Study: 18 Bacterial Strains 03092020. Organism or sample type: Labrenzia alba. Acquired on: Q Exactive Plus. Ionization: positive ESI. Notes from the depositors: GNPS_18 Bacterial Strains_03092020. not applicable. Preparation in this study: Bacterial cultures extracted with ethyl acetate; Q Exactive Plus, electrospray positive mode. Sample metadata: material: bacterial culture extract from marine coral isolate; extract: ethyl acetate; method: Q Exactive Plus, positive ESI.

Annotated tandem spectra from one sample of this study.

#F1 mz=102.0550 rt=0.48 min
56.050 5% C3H6N+ (CH2O2 lost), 56.965 13%, 57.070 65%, 60.045 53% C2H6NO+ (C2H2O lost), 84.044 80% C4H6NO+ (H2O lost), 84.081 6%, 85.028 4% C4H5O2+ (NH3 lost), 85.065 15%, 88.023 5%, 102.055 100% precursor
Annotation: The ion is C4H8NO2+.

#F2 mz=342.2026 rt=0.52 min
68.049 11% C4H6N+, 86.060 78% C4H8NO+, 146.081 56% C6H12NO3+ (C10H16N2O2 lost), 170.117 7% C9H16NO2+ (C7H12N2O3 lost), 173.092 14% C7H13N2O3+ (C9H15NO2 lost), 197.128 4% C10H17N2O2+ (C6H11NO3 lost), 241.118 3% C11H17N2O4+ (C5H11NO lost), 325.176 7% C16H25N2O5+ (NH3 lost), 342.202 100% precursor
Annotation: Ion C16H28N3O5+, likely [M+H]+ of C16H27N3O5; structure open.

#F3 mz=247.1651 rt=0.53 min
84.044 17% C4H6NO+ (C7H17NO3 lost), 86.096 90% C5H12N+ (C6H11NO4 lost), 102.055 15% C4H8NO2+ (C7H15NO2 lost), 116.070 6% C5H10NO2+ (C6H13NO2 lost), 117.055 24% C5H9O3+ (C6H14N2O lost), 134.081 100% C5H12NO3+ (C6H11NO lost), 144.065 11% C6H10NO3+ (C5H13NO lost), 229.155 10% C11H21N2O3+ (H2O lost), 247.165 13% precursor
Annotation: Ion C11H23N2O4+, likely [M+H]+ of C11H22N2O4; structure open. Class: Carboxylic acids and derivatives.
Possible structures for C11H22N2O4 [M+H]+ (probability): 4-[(2-amino-4-methylpentanoyl)amino]-3-methoxybutanoic acid, COC(CNC(=O)C(N)CC(C)C)CC(=O)O: 0.11; COC(=O)CC(O)CNC(=O)C(N)CC(C)C (in silico): 0.04; none of these: 0.85

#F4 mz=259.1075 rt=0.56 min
68.050 10% C4H6N+ (C10H9NO3 lost), 86.060 18% C4H8NO+ (C10H7NO2 lost), 91.054 22% C7H7+ (C7H8N2O3 lost), 132.065 14% C5H10NO3+ (C9H5N lost), 168.081 53% C12H10N+ (C2H5NO3 lost), 185.107 74% C12H13N2+ (C2H2O3 lost), 197.128 9%, 203.118 33% C12H15N2O+ (C2O2 lost), 231.113 100% C13H15N2O2+ (CO lost), 259.109 26% precursor
Annotation: Ion C14H15N2O3+, likely [M+H]+ of C14H14N2O3; structure open.
Possible structures for C14H14N2O3 [M+H]+ (probability): O=C1NC(=Cc2ccccc2)C(=O)N2CC(O)CC12 (in silico): 0.19; O=C1C(=Cc2ccccc2)NC(=O)C2(O)CCCN12: 0.04; none of these: 0.77

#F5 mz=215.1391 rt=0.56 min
84.044 22% C4H6NO+ (C6H13NO2 lost), 86.060 100% C4H8NO+ (C6H11NO2 lost), 86.096 21% C5H12N+ (C5H7NO3 lost), 104.071 18% C4H10NO2+ (C6H9NO lost), 113.071 11% C5H9N2O+ (C5H10O2 lost), 169.133 38% C9H17N2O+ (CH2O2 lost), 170.117 25% C9H16NO2+ (CH3NO lost), 197.128 11% C10H17N2O2+ (H2O lost), 198.112 21% C10H16NO3+ (NH3 lost), 215.140 69% precursor
Annotation: Ion C10H19N2O3+, likely [M+H]+ of C10H18N2O3; structure open.
Possible structures for C10H18N2O3 [M+H]+ (probability): CC(C)CC1NC(=O)C(C(C)O)NC1=O: 0.10; none of these: 0.90

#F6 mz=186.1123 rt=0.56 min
57.070 22% C4H9+ (C5H7NO3 lost), 84.044 14% C4H6NO+ (C5H10O2 lost), 85.028 6% C4H5O2+ (C5H11NO lost), 85.065 8% C5H9O+ (C4H7NO2 lost), 86.096 2% C5H12N+ (C4H4O3 lost), 87.100 2%, 102.055 14% C4H8NO2+ (C5H8O lost), 103.039 17% C4H7O3+ (C5H9N lost), 126.055 4% C6H8NO2+ (C3H8O lost), 186.112 100% precursor
Annotation: The ion is C9H16NO3+.

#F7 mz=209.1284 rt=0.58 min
69.070 9% C5H9+ (C6H8N2O2 lost), 70.065 12% C4H8N+ (C7H9NO2 lost), 89.060 13%, 113.071 16% C5H9N2O+ (C6H8O lost), 114.055 15% C5H8NO2+ (C6H9N lost), 124.112 28% C8H14N+ (C3H3NO2 lost), 125.071 12% C6H9N2O+ (C5H8O lost), 153.139 100% C9H17N2+ (C2O2 lost), 181.133 91% C10H17N2O+ (CO lost), 209.129 58% precursor
Annotation: The ion is C11H17N2O2+.

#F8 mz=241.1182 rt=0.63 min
57.070 37% C4H9+ (C7H8N2O4 lost), 68.050 45% C4H6N+ (C7H11NO4 lost), 84.044 49% C4H6NO+ (C7H11NO3 lost), 84.081 100% C5H10N+ (C6H7NO4 lost), 91.054 98% C7H7+ (C4H10N2O4 lost), 94.029 88% C5H4NO+ (C6H13NO3 lost), 102.055 60% C4H8NO2+ (C7H9NO2 lost), 129.066 47% C5H9N2O2+ (C6H8O2 lost), 195.113 36% C10H15N2O2+ (CH2O2 lost), 241.119 43% precursor
Annotation: The ion is C11H17N2O4+. Class: Carboxylic acids and derivatives.

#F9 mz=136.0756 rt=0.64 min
91.054 100% C7H7+ (CH3NO lost), 136.076 29% precursor
Annotation: The ion is C8H10NO+.

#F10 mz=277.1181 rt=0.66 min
86.060 100% C4H8NO+ (C10H9NO3 lost), 91.054 24% C7H7+ (C7H10N2O4 lost), 102.055 30% C4H8NO2+ (C10H9NO2 lost), 120.081 36% C8H10N+ (C6H7NO4 lost), 136.076 21% C8H10NO+ (C6H7NO3 lost), 148.076 12% C9H10NO+ (C5H7NO3 lost), 231.113 21% C13H15N2O2+ (CH2O2 lost), 232.097 13% C13H14NO3+ (CH3NO lost), 259.108 15% C14H15N2O3+ (H2O lost), 277.121 20% precursor
Annotation: Ion C14H17N2O4+, likely [M+H]+ of C14H16N2O4; structure open. Class: Carboxylic acids and derivatives.

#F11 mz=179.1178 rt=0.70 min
59.049 7% C3H7O+ (C7H8N2 lost), 73.028 8%, 120.044 6% C7H6NO+ (C3H9N lost), 120.081 30% C8H10N+ (C2H5NO lost), 137.071 3% C7H9N2O+ (C3H6 lost), 144.081 7% C10H10N+ (H2O + NH3 lost), 150.079 4% C8H10N2O+•, 151.123 4% C9H15N2+ (CO lost), 162.091 17% C10H12NO+ (NH3 lost), 179.118 100% precursor
Annotation: The ion is C10H15N2O+.

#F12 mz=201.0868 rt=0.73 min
70.065 5% C4H8N+ (C4H5NO4 lost), 86.060 73% C4H8NO+ (C4H5NO3 lost), 86.096 6% C5H12N+ (C3HNO4 lost), 88.039 100% C3H6NO2+ (C5H7NO2 lost), 116.034 18% C4H6NO3+ (C4H7NO lost), 126.055 23% C6H8NO2+ (C2H5NO2 lost), 141.066 12% C6H9N2O2+ (C2H4O2 lost), 169.061 15% C7H9N2O3+ (CH4O lost)
Annotation: The ion is C8H13N2O4+. Class: Carboxylic acids and derivatives.

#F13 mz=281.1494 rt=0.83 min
84.044 14% C4H6NO+ (C10H15NO3 lost), 102.055 10% C4H8NO2+ (C10H13NO2 lost), 116.071 4% C5H10NO2+ (C9H11NO2 lost), 117.055 19% C5H9O3+ (C9H12N2O lost), 120.081 100% C8H10N+ (C6H11NO4 lost), 134.081 64% C5H12NO3+ (C9H9NO lost), 144.066 9% C6H10NO3+ (C8H11NO lost), 263.139 5% C14H19N2O3+ (H2O lost), 281.151 8% precursor
Annotation: Ion C14H21N2O4+, likely [M+H]+ of C14H20N2O4; structure open. Class: Carboxylic acids and derivatives.
Possible structures for C14H20N2O4 [M+H]+ (probability): COC(=O)C(NC(=O)C(N)Cc1ccccc1)C(C)O (in silico): 0.21; none of these: 0.79

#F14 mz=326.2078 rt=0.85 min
70.065 26% C4H8N+, 86.060 41% C4H8NO+, 130.086 27% C6H12NO2+ (C10H16N2O2 lost), 146.081 3% C6H12NO3+ (C10H16N2O lost), 157.097 15% C7H13N2O2+ (C9H15NO2 lost), 170.118 5% C9H16NO2+ (C7H12N2O2 lost), 225.123 4% C11H17N2O3+ (C5H11NO lost), 294.182 3% C15H24N3O3+ (CH4O lost), 309.181 7% C16H25N2O4+ (NH3 lost), 326.208 100% precursor
Annotation: Best ion formula, uncertain: C16H28N3O4+.

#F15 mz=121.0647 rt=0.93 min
53.039 9% C4H5+ (C4H4O lost), 79.054 60% C6H7+ (C2H2O lost), 91.054 41% C7H7+ (CH2O lost), 93.070 15% C7H9+ (CO lost), 94.073 11%, 95.049 19% C6H7O+ (C2H2 lost), 103.054 4% C8H7+ (H2O lost), 104.058 41%, 105.034 88% C7H5O+ (CH4 lost), 121.065 100% precursor
Annotation: The ion is C8H9O+.

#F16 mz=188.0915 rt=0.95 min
67.054 30% C5H7+ (C3H7NO4 lost), 86.060 5% C4H8NO+ (C4H6O3 lost), 88.039 24% C3H6NO2+ (C5H8O2 lost), 95.049 42% C6H7O+ (C2H7NO3 lost), 99.081 14% C6H11O+ (C2H3NO3 lost), 116.070 5% C5H10NO2+ (C3H4O2 lost), 127.075 100% C7H11O2+ (CH3NO2 lost), 160.097 28% C7H14NO3+ (CO lost), 164.985 5%, 188.092 35% precursor
Annotation: The ion is C8H14NO4+.

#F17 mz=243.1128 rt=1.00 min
84.044 22% C4H6NO+ (C10H9NO lost), 86.096 44%, 102.055 100% C4H8NO2+ (C10H7N lost), 114.055 27% C5H8NO2+ (C9H7N lost), 114.091 37%, 151.123 21%, 160.112 31% C11H14N+ (C3HNO2 lost), 187.123 59% C12H15N2+ (C2O2 lost), 197.128 54%, 215.118 49% C13H15N2O+ (CO lost)
Annotation: The ion is C14H15N2O2+.
Possible structures (probability): cyclo(6,7-en-Pro-Phe), O=C1NC(Cc2ccccc2)C(=O)N2CCC=C12 as [M+H]+: 0.47; cyclo(-L-Phe-D-6-Hyp), O=C1C(Cc2ccccc2)N=C(O)C2(O)CCCN12 as [M+H-H2O]+: 0.08; 3S-hydroxylcyclo(S-Pro-S-Phe), O=C1NC(Cc2ccccc2)C(=O)N2C(O)CCC12 as [M+H-H2O]+: 0.04; none of these: 0.41

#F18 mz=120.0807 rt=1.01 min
60.045 2%, 65.039 4% C5H5+ (C3H5N lost), 72.044 3%, 84.044 2%, 91.054 4% C7H7+ (CH3N lost), 92.050 15% C6H6N+ (C2H4 lost), 93.070 8% C7H9+ (HCN lost), 97.008 4%, 103.054 32% C8H7+ (NH3 lost), 120.081 100% precursor
Annotation: The ion is C8H10N+.

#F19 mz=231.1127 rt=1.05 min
82.065 9% C5H8N+ (C8H7NO2 lost), 86.096 18%, 91.054 43% C7H7+ (C6H8N2O2 lost), 101.060 10% C5H9O2+ (C8H6N2 lost), 103.054 9% C8H7+ (C5H8N2O2 lost), 118.086 18%, 168.081 76% C12H10N+ (CH5NO2 lost), 185.107 100% C12H13N2+ (CH2O2 lost), 203.118 47% C12H15N2O+ (CO lost), 231.113 85% precursor
Annotation: The ion is C13H15N2O2+.

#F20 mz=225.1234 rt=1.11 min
84.081 32% C5H10N+ (C6H7NO3 lost), 86.060 52% C4H8NO+ (C7H9NO2 lost), 97.065 11% C6H9O+ (C5H8N2O2 lost), 141.066 19% C6H9N2O2+ (C5H8O lost), 151.123 46% C9H15N2+ (C2H2O3 lost), 155.082 11% C7H11N2O2+ (C4H6O lost), 169.133 24% C9H17N2O+ (C2O2 lost), 181.133 12% C10H17N2O+ (CO2 lost), 197.128 100% C10H17N2O2+ (CO lost), 225.124 50% precursor
Annotation: Ion C11H17N2O3+, likely [M+H]+ of C11H16N2O3; structure open.
Possible structures for C11H16N2O3 [M+H]+ (probability): CC(C)C=C1NC(=O)C2CC(O)CN2C1=O (in silico): 0.16; none of these: 0.84

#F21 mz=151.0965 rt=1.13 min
67.054 5% C5H7+ (CH8O4 lost), 89.060 100% C4H9O2+ (C2H6O2 lost), 91.054 5%, 95.086 9%, 100.024 7%, 105.069 5%, 107.086 6%, 109.065 5%, 123.080 14%, 128.019 15%
Annotation: Ion C6H15O4+, likely [M+H]+ of C6H14O4; structure open. Class: Organooxygen compounds.
Possible structures for C6H14O4 [M+H]+ (probability): Triethylene glycol, OCCOCCOCCO: 0.62; none of these: 0.38

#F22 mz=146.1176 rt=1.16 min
57.034 4% C3H5O+ (C4H11NO lost), 86.060 7% C4H8NO+ (C3H8O lost), 86.096 100% C5H12N+ (C2H4O2 lost), 118.065 7%, 146.118 5% precursor
Annotation: The ion is C7H16NO2+. Class: Carboxylic acids and derivatives.

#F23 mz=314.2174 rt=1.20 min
59.049 14% C3H7O+, 86.096 8%, 89.060 100% C4H9O2+, 103.076 6% C5H11O2+, 133.086 60% C6H13O3+ (C7H19NO4 lost), 147.102 6% C7H15O3+ (C6H17NO4 lost), 177.112 9%, 195.122 6% C8H19O5+ (C5H13NO2 lost), 239.149 7% C10H23O6+ (C3H9NO lost), 297.191 11% C13H29O7+ (NH3 lost)
Annotation: Ion C13H32NO7+, likely [M+NH4]+ of C13H28O7; structure open. Class: Organooxygen compounds.
Possible structures for C13H28O7 [M+NH4]+ (probability): hexaethylene glycol monomethyl ether, COCCOCCOCCOCCOCCOCCO: 0.30; OCCCOCCOCCOCCOCCOCCO: 0.25; CC(O)COCCOCCOCCOCCOCCO: 0.07; none of these: 0.38

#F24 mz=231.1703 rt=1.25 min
68.050 8% C4H6N+ (C7H17NO3 lost), 86.060 17% C4H8NO+ (C7H15NO2 lost), 86.096 99% C5H12N+ (C6H11NO3 lost), 91.054 27% C7H7+ (C4H16N2O3 lost), 101.060 64% C5H9O2+ (C6H14N2O lost), 118.086 100% C5H12NO2+ (C6H11NO lost), 168.081 42%, 185.107 53%, 203.118 39%, 231.170 19% precursor
Annotation: Ion C11H23N2O3+, likely [M+H]+ of C11H22N2O3; structure open. Class: Carboxylic acids and derivatives.

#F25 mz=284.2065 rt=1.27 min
59.049 9% C3H7O+, 70.065 43%, 73.028 14% C3H5O2+, 89.060 100% C4H9O2+ (C8H21NO4 lost), 90.063 8%, 112.076 35%, 133.086 69% C6H13O3+ (C6H17NO3 lost), 151.097 6% C6H15O4+ (C6H15NO2 lost), 177.112 11%, 239.149 75% C10H23O6+ (C2H7N lost)
Annotation: The ion is C12H30NO6+. Class: Organooxygen compounds.

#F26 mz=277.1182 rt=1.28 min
84.044 21% C4H6NO+ (C10H11NO3 lost), 86.060 100% C4H8NO+ (C10H9NO3 lost), 91.054 29% C7H7+ (C7H10N2O4 lost), 102.055 50% C4H8NO2+ (C10H9NO2 lost), 120.081 53% C8H10N+ (C6H7NO4 lost), 148.076 21% C9H10NO+ (C5H7NO3 lost), 181.133 12%, 231.113 25% C13H15N2O2+ (CH2O2 lost), 259.108 16% C14H15N2O3+ (H2O lost), 277.120 17% precursor
Annotation: Ion C14H17N2O4+, likely [M+H]+ of C14H16N2O4; structure open. Class: Carboxylic acids and derivatives.

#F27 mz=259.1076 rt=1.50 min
68.050 13% C4H6N+ (C10H9NO3 lost), 86.060 12% C4H8NO+ (C10H7NO2 lost), 91.054 26% C7H7+ (C7H8N2O3 lost), 120.081 15% C8H10N+ (C6H5NO3 lost), 146.060 20% C9H8NO+ (C5H7NO2 lost), 168.081 49% C12H10N+ (C2H5NO3 lost), 185.107 83% C12H13N2+ (C2H2O3 lost), 203.118 36% C12H15N2O+ (C2O2 lost), 231.113 100% C13H15N2O2+ (CO lost), 241.098 9% C14H13N2O2+ (H2O lost)
Annotation: Ion C14H15N2O3+, likely [M+H]+ of C14H14N2O3; structure open.
Possible structures for C14H14N2O3 [M+H]+ (probability): O=C1NC(=Cc2ccccc2)C(=O)N2CC(O)CC12 (in silico): 0.19; O=C1C(=Cc2ccccc2)NC(=O)C2(O)CCCN12: 0.04; none of these: 0.77

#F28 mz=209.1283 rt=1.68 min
70.065 19% C4H8N+ (C7H9NO2 lost), 114.055 16% C5H8NO2+ (C6H9N lost), 124.112 29% C8H14N+ (C3H3NO2 lost), 153.139 100% C9H17N2+ (C2O2 lost), 163.018 18%, 163.087 17% C9H11N2O+ (C2H6O lost), 181.029 18%, 181.098 28% C9H13N2O2+ (C2H4 lost), 181.133 92% C10H17N2O+ (CO lost), 209.129 73% precursor
Annotation: The ion is C11H17N2O2+.

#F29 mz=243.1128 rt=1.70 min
86.096 11%, 91.054 14% C7H7+ (C7H8N2O2 lost), 102.055 27% C4H8NO2+ (C10H7N lost), 113.071 16% C5H9N2O+ (C9H6O lost), 152.058 11% C7H8N2O2+•, 160.112 44% C11H14N+ (C3HNO2 lost), 170.096 18% C12H12N+ (C2H3NO2 lost), 187.123 100% C12H15N2+ (C2O2 lost), 215.118 86% C13H15N2O+ (CO lost), 243.113 21% precursor
Annotation: The ion is C14H15N2O2+.

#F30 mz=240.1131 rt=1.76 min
89.060 14%, 90.063 5%, 133.086 6%, 181.076 100% C12H9N2+ (C2H5NO lost), 195.123 11%, 198.102 10% C12H12N3+ (C2H2O lost), 240.113 57% precursor
Annotation: Ion C14H14N3O+, likely [M+H]+ of C14H13N3O; structure open.
Possible structures for C14H13N3O [M+H]+ (probability): CC(=O)NCc1nccc2c1[nH]c1ccccc12 (in silico): 0.10; N-(4-quinoxalin-6-ylbut-3-ynyl)acetamide, CC(=O)NCCC#Cc1ccc2nccnc2c1: 0.05; N-(4-quinoxalin-2-ylbut-3-ynyl)acetamide, CC(=O)NCCC#Cc1cnc2ccccc2n1: 0.04; none of these: 0.81

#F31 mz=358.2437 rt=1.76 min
59.049 11% C3H7O+, 87.044 7% C4H7O2+, 89.060 100% C4H9O2+, 107.070 5% C4H11O3+, 133.086 53% C6H13O3+, 147.102 5% C7H15O3+, 177.112 13% C8H17O4+ (C7H19NO4 lost), 283.175 4% C12H27O7+ (C3H9NO lost), 341.217 7% C15H33O8+ (NH3 lost)
Annotation: Ion C15H36NO8+, likely [M+NH4]+ of C15H32O8; structure open. Class: Organooxygen compounds.
Possible structures for C15H32O8 [M+NH4]+ (probability): COCCOCCOCCOCCOCCOCCOCCO: 0.30; OCCCOCCOCCOCCOCCOCCOCCO: 0.19; CC(O)COCCOCCOCCOCCOCCOCCO: 0.17; CC(CO)OCCOCCOCCOCCOCCOCCO (in silico): 0.03; none of these: 0.31

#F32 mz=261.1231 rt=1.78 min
68.050 12% C4H6N+ (C10H11NO3 lost), 70.065 8% C4H8N+ (C10H9NO3 lost), 86.060 34% C4H8NO+ (C10H9NO2 lost), 91.054 7% C7H7+ (C7H10N2O3 lost), 114.055 16% C5H8NO2+ (C9H9NO lost), 120.081 100% C8H10N+ (C6H7NO3 lost), 170.069 6%, 187.123 12% C12H15N2+ (C2H2O3 lost), 215.118 20% C13H15N2O+ (CH2O2 lost), 243.113 7%
Annotation: C14H16N2O3, [M+H]+: cyclo(-L-Phe-D-6-Hyp) or an isomer (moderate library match). O=C1C(Cc2ccccc2)NC(=O)C2(O)CCCN12 Alternative with the same formula: cyclo(Phe-4-Hyp) (O=C1NC(Cc2ccccc2)C(=O)N2CC(O)CC12).

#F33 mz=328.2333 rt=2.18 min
59.049 33% C3H7O+, 70.065 11%, 87.044 6% C4H7O2+, 89.060 100% C4H9O2+, 103.075 16% C5H11O2+, 133.086 48% C6H13O3+ (C8H21NO4 lost), 147.102 16% C7H15O3+ (C7H19NO4 lost), 177.112 8% C8H17O4+ (C6H17NO3 lost), 283.175 7% C12H27O7+ (C2H7N lost), 311.207 7% C14H31O7+ (NH3 lost)
Annotation: Ion C14H34NO7+, likely [M+NH4]+ of C14H30O7; structure open. Class: Organooxygen compounds.
Possible structures for C14H30O7 [M+NH4]+ (probability): OCCCOCCOCCOCCOCCOCCCO: 0.10; OCCCOCCCOCCOCCOCCOCCO (in silico): 0.05; CC(O)COC(C)COCCOCCOCCOCCO (in silico): 0.04; none of these: 0.81

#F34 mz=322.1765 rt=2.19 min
84.044 10% C4H6NO+, 102.055 100% C4H8NO2+, 120.081 46% C8H10N+, 127.974 6%, 148.076 37% C9H10NO+ (C7H14N2O3 lost), 176.071 6% C10H10NO2+ (C6H14N2O2 lost), 190.140 6%, 233.008 6%, 249.123 10% C13H17N2O3+ (C3H7NO lost), 277.118 11% C14H17N2O4+ (C2H7N lost)
Annotation: Ion C16H24N3O4+, likely [M+H]+ of C16H23N3O4; structure open. Class: Carboxylic acids and derivatives.
Possible structures for C16H23N3O4 [M+H]+ (probability): CN(C)C(=O)C(Cc1ccccc1)NC(=O)C1NCC(O)C1O (in silico): 0.15; CCNC(=O)C(Cc1ccccc1)NC(=O)C(N)CCC(=O)O (in silico): 0.03; none of these: 0.82

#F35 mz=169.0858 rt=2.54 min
70.065 26%, 81.070 52% C6H9+ (C3H4O3 lost), 91.054 45% C7H7+ (C2H6O3 lost), 107.086 20% C8H11+ (CH2O3 lost), 109.065 100% C7H9O+ (C2H4O2 lost), 123.080 23% C8H11O+ (CH2O2 lost), 127.075 15% C7H11O2+ (C2H2O lost), 137.060 24% C8H9O2+ (CH4O lost), 141.091 17% C8H13O2+ (CO lost), 169.086 38% precursor
Annotation: Formula C9H12O3 ([M+H]+), rings plus double bonds: 4. No structure assigned.

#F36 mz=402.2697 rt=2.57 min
59.049 8% C3H7O+, 87.044 10% C4H7O2+, 89.060 100% C4H9O2+, 133.086 56% C6H13O3+, 177.112 13% C8H17O4+
Annotation: Ion C17H40NO9+, likely [M+NH4]+ of C17H36O9; structure open. Class: Organooxygen compounds.
Possible structures for C17H36O9 [M+NH4]+ (probability): COCCOCCOCCOCCOCCOCCOCCOCCO: 0.23; OCCOCCOCCOCCCOCCOCCOCCOCCO (in silico): 0.06; OCCOCCOCCCOCCOCCOCCOCCOCCO (in silico): 0.03; none of these: 0.68

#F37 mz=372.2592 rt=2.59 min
59.049 27% C3H7O+, 87.044 7% C4H7O2+, 89.060 100% C4H9O2+, 103.075 17% C5H11O2+, 133.086 59% C6H13O3+, 147.102 13% C7H15O3+, 177.112 9% C8H17O4+ (C8H21NO4 lost), 355.232 4% C16H35O8+ (NH3 lost)
Annotation: Ion C16H38NO8+, likely [M+NH4]+ of C16H34O8; structure open. Class: Organooxygen compounds.
Possible structures for C16H34O8 [M+NH4]+ (probability): COCCOCCOCCOCCOCCOCCOCCOC: 0.08; CC(O)COC(C)COCCOCCOCCOCCOCCO (in silico): 0.06; OCCCOCCOCCOCCOCCOCCOCCCO: 0.04; none of these: 0.82

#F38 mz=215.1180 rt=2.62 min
68.050 5% C4H6N+ (C9H9NO lost), 70.066 5% C4H8N+ (C9H7NO lost), 91.054 20% C7H7+ (C6H8N2O lost), 103.054 6% C8H7+ (C5H8N2O lost), 114.055 7%, 160.112 58% C11H14N+ (C2HNO lost), 170.096 21% C12H12N+ (CH3NO lost), 187.123 100% C12H15N2+ (CO lost), 197.106 5%, 215.118 53% precursor
Annotation: The ion is C13H15N2O+.
